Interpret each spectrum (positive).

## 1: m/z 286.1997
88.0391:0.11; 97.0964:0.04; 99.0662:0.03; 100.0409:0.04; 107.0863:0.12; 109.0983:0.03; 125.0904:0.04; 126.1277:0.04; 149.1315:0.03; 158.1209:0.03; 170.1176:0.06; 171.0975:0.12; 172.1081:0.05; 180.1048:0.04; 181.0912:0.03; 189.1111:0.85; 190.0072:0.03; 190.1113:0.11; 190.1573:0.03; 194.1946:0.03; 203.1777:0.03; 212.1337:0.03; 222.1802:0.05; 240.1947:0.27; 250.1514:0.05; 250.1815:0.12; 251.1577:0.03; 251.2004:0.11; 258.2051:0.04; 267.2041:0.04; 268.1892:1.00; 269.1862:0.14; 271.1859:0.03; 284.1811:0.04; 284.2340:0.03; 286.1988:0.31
The ion is C15H28NO4+. Retention time: 289 s.
Peaks:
- 88.0391 C3H6NO2+
- 100.0409 C4H6NO2+
- 107.0863 C8H11+
- 126.1277 C8H16N+
- 170.1176 C9H16NO2+
- 189.1111 C9H17O4+ loss of C6H11N
- 240.1947 C14H26NO2+ loss of CH2O2
- 250.1815 C15H24NO2+ loss of 2 H2O
- 268.1892 C15H26NO3+ loss of H2O
- 286.1988 C15H28NO4+ precursor

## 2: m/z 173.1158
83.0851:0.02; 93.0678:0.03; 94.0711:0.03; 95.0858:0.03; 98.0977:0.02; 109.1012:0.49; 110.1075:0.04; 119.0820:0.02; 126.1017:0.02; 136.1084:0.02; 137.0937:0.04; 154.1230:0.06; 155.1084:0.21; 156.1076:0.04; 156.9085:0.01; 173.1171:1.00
C9H17O3+; most likely C9H16O3 as [M+H]+. No structure assigned. Retention time: 195 s.
Peaks:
- 83.0851 C6H11+ loss of C3H6O3
- 95.0858 C7H11+ loss of C2H6O3
- 109.1012 C8H13+ loss of CH2O2 + H2O
- 155.1084 C9H15O2+ loss of H2O
- 173.1171 C9H17O3+ precursor

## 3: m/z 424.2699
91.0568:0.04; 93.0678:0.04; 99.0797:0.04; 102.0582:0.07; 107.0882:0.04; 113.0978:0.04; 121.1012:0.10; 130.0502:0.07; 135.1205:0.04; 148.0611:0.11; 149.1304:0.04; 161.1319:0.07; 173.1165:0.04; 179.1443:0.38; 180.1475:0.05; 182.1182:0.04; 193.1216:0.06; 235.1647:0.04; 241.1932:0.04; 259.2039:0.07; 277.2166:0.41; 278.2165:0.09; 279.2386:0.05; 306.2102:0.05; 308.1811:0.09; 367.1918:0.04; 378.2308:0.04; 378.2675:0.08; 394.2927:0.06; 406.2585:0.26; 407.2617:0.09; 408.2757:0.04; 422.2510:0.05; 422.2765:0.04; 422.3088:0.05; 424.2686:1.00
The ion is C23H38NO6+. Retention time: 312 s.
Peaks:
- 99.0797 C6H11O+
- 113.0978 C7H13O+
- 121.1012 C9H13+
- 130.0502 C5H8NO3+
- 148.0611 C5H10NO4+
- 161.1319 C12H17+
- 173.1165 C9H17O3+
- 179.1443 C12H19O+
- 182.1182 C10H16NO2+
- 193.1216 C12H17O2+
- 241.1932 C18H25+
- 259.2039 C18H27O+
- 277.2166 C18H29O2+
- 378.2308 C21H32NO5+ loss of C2H6O
- 378.2675 C22H36NO4+ loss of CH2O2
- 406.2585 C23H36NO5+ loss of H2O
- 424.2686 C23H38NO6+ precursor

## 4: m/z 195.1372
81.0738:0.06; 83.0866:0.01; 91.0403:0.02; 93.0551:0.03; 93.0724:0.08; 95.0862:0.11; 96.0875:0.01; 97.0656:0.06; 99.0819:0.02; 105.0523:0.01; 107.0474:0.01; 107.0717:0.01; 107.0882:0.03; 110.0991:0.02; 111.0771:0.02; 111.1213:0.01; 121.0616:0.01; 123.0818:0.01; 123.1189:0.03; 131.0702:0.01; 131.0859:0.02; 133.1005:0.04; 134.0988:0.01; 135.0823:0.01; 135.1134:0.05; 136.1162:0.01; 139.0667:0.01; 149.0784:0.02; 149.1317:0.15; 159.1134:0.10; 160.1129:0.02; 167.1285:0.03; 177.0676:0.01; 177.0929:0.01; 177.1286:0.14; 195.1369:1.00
The ion is C12H19O2+. Retention time: 316 s.
Peaks:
- 83.0866 C6H11+
- 95.0862 C7H11+
- 97.0656 C6H9O+ loss of C6H10O
- 99.0819 C6H11O+ loss of C6H8O
- 123.0818 C8H11O+ loss of C4H8O
- 131.0859 C10H11+ loss of C2H8O2
- 133.1005 C10H13+ loss of C2H6O2
- 135.0823 C9H11O+ loss of C3H8O
- 149.1317 C11H17+ loss of CH2O2
- 177.1286 C12H17O+ loss of H2O
- 195.1369 C12H19O2+ precursor

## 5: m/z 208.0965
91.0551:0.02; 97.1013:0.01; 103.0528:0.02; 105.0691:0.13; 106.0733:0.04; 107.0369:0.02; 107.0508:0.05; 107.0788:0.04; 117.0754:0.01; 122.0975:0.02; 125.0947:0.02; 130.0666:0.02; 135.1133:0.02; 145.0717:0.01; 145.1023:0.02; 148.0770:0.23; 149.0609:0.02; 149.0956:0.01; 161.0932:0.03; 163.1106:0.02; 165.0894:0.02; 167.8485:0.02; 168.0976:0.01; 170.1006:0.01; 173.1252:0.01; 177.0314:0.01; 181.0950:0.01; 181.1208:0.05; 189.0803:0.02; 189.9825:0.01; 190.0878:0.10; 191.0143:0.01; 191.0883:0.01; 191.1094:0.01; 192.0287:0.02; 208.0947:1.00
C11H14NO3+; most likely C11H13NO3 as [M+H]+. No structure assigned. Retention time: 172 s.
Peaks:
- 91.0551 C7H7+
- 103.0528 C8H7+
- 105.0691 C8H9+
- 107.0508 C7H7O+
- 122.0975 C8H12N+ loss of C3H2O3
- 125.0947 C8H13O+ loss of C3HNO2
- 130.0666 C9H8N+ loss of C2H6O3
- 148.0770 C9H10NO+ loss of C2H4O2
- 149.0609 C9H9O2+ loss of C2H5NO
- 149.0956 C10H13O+ loss of CHNO2
- 165.0894 C10H13O2+ loss of HNCO
- 190.0878 C11H12NO2+ loss of H2O
- 208.0947 C11H14NO3+ precursor
Possible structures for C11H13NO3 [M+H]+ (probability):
- 3-oxo-3-(2-phenylethylamino)propanoic acid, O=C(O)CC(=O)NCCc1ccccc1 (in silico) (0.11)
- 3-(2,4-dimethylanilino)-3-oxopropanoic acid, Cc1ccc(NC(=O)CC(=O)O)c(C)c1 (0.06)
- none of these (0.83)

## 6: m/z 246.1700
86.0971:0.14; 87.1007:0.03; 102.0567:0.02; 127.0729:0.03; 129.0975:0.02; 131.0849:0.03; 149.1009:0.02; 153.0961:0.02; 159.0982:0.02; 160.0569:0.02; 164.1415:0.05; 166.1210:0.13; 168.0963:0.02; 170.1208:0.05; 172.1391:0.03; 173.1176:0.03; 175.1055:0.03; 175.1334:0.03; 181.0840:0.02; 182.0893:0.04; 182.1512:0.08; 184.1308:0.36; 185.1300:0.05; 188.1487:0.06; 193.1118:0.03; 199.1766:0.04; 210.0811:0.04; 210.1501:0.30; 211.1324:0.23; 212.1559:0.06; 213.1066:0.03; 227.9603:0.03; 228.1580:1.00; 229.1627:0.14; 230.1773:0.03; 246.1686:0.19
The ion is C12H24NO4+. Retention time: 141 s.
Peaks:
- 86.0971 C5H12N+
- 166.1210 C10H16NO+ loss of C2H8O3
- 210.1501 C12H20NO2+ loss of 2 H2O
- 211.1324 C12H19O3+ loss of H2O + NH3
- 228.1580 C12H22NO3+ loss of H2O
- 246.1686 C12H24NO4+ precursor

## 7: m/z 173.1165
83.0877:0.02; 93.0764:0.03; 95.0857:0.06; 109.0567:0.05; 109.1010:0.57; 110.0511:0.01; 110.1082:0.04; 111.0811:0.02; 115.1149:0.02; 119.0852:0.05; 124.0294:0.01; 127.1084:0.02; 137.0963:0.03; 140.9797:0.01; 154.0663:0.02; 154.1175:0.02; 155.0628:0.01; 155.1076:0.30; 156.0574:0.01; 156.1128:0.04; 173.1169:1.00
The ion is C9H17O3+. Retention time: 201 s.
Peaks:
- 95.0857 C7H11+ loss of C2H6O3
- 109.1010 C8H13+ loss of CH2O2 + H2O
- 119.0852 C9H11+ loss of 3 H2O
- 137.0963 C9H13O+ loss of 2 H2O
- 155.1076 C9H15O2+ loss of H2O
- 173.1169 C9H17O3+ precursor

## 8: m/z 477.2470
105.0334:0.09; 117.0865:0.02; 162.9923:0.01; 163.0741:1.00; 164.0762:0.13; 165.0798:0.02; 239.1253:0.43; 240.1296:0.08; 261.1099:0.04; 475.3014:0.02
The ion is C26H37O8+. Class: Benzene and substituted derivatives. Retention time: 243 s.
Peaks:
- 105.0334 C7H5O+
- 163.0741 C10H11O2+
- 239.1253 C13H19O4+
Possible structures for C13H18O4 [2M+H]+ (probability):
- 1-(2-hydroxypropoxy)propan-2-yl benzoate, CC(O)COCC(C)OC(=O)c1ccccc1 (0.30)
- 3-(3-hydroxypropoxy)propyl benzoate, O=C(OCCCOCCCO)c1ccccc1 (0.12)
- 1-(1-hydroxypropan-2-yloxy)propan-2-yl benzoate, CC(CO)OCC(C)OC(=O)c1ccccc1 (0.08)
- 2-(2-hydroxypropoxy)propyl benzoate, CC(O)COC(C)COC(=O)c1ccccc1 (0.07)
- none of these (0.43)

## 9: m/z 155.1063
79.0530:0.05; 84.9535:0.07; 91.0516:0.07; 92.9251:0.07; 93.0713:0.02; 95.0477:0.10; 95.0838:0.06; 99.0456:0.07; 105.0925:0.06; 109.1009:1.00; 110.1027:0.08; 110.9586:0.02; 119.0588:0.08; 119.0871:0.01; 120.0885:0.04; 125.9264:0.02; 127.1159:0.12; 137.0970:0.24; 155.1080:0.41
C9H15O2+; most likely C9H14O2 as [M+H]+. No structure assigned. Retention time: 262 s.
Peaks:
- 79.0530 C6H7+ loss of C3H8O2
- 95.0477 C6H7O+ loss of C3H8O
- 95.0838 C7H11+ loss of C2H4O2
- 99.0456 C5H7O2+ loss of C4H8
- 105.0925 C5H13O2+ loss of C4H2
- 109.1009 C8H13+ loss of CH2O2
- 137.0970 C9H13O+ loss of H2O
- 155.1080 C9H15O2+ precursor
Possible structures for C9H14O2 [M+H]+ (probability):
- 2-nonen-4-olide, CCCCCC1C=CC(=O)O1 (0.43)
- 2-butan-2-yl-2,3-dihydropyran-6-one, CCC(C)C1CC=CC(=O)O1 (0.05)
- 2-butyl-3-methyl-2H-furan-5-one, CCCCC1OC(=O)C=C1C (0.03)
- none of these (0.49)

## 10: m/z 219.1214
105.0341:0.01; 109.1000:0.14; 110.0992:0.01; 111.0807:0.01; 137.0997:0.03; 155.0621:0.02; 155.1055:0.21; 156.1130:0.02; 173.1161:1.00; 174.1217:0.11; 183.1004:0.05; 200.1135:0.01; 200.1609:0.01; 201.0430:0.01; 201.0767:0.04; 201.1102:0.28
C10H19O5+; most likely C10H18O5 as [M+H]+. No structure assigned. Retention time: 171 s.
Peaks:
- 109.1000 C8H13+
- 155.1055 C9H15O2+ loss of CH2O2 + H2O
- 173.1161 C9H17O3+ loss of CH2O2
- 183.1004 C10H15O3+ loss of 2 H2O
- 201.1102 C10H17O4+ loss of H2O
Possible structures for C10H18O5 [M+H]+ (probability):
- 2-Hydroxydecanedioic acid, O=C(O)CCCCCCCC(O)C(=O)O (0.29)
- none of these (0.71)

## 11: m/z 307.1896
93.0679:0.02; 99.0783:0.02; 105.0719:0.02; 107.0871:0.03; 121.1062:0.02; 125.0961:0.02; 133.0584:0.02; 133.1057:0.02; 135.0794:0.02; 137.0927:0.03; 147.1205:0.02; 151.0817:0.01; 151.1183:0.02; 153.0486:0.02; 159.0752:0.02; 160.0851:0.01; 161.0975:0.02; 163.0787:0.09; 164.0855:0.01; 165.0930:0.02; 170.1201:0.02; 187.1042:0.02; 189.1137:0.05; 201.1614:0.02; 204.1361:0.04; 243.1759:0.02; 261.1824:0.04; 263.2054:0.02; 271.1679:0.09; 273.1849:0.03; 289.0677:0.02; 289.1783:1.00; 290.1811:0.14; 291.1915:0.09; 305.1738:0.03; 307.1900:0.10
The ion is C18H27O4+. Retention time: 285 s.
Peaks:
- 189.1137 C9H17O4+
- 261.1824 C17H25O2+ loss of CH2O2
- 271.1679 C18H23O2+ loss of 2 H2O
- 289.1783 C18H25O3+ loss of H2O
- 307.1900 C18H27O4+ precursor

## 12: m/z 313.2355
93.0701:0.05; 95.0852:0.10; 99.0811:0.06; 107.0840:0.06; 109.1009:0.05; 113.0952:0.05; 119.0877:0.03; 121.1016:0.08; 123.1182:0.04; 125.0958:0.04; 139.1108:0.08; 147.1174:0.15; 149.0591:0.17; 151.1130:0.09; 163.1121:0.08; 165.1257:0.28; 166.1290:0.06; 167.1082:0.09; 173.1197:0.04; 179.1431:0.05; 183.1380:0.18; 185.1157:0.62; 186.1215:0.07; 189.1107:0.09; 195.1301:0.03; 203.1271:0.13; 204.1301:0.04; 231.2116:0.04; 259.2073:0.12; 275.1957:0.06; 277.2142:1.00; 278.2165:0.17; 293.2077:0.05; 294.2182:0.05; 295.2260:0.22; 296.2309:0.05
The ion is C18H33O4+. Retention time: 306 s.
Peaks:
- 93.0701 C7H9+
- 95.0852 C7H11+
- 99.0811 C6H11O+
- 107.0840 C8H11+
- 109.1009 C8H13+
- 113.0952 C7H13O+
- 121.1016 C9H13+
- 125.0958 C8H13O+
- 139.1108 C9H15O+
- 147.1174 C11H15+
- 149.0591 C9H9O2+
- 151.1130 C10H15O+
- 163.1121 C11H15O+
- 165.1257 C11H17O+
- 167.1082 C10H15O2+
- 179.1431 C12H19O+
- 183.1380 C11H19O2+
- 185.1157 C10H17O3+
- 189.1107 C9H17O4+
- 203.1271 C10H19O4+
- 259.2073 C18H27O+ loss of 3 H2O
- 277.2142 C18H29O2+ loss of 2 H2O
- 295.2260 C18H31O3+ loss of H2O

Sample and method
Organism: Homo sapiens
Instrument: maXis
Study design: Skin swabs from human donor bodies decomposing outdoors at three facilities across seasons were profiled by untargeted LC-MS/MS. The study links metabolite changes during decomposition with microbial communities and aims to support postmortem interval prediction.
Material: skin swab
Treatment: decomposition of donor body outdoors
Extract: 80% methanol
Method: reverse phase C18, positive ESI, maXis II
Clinical group: deceased
Dataset: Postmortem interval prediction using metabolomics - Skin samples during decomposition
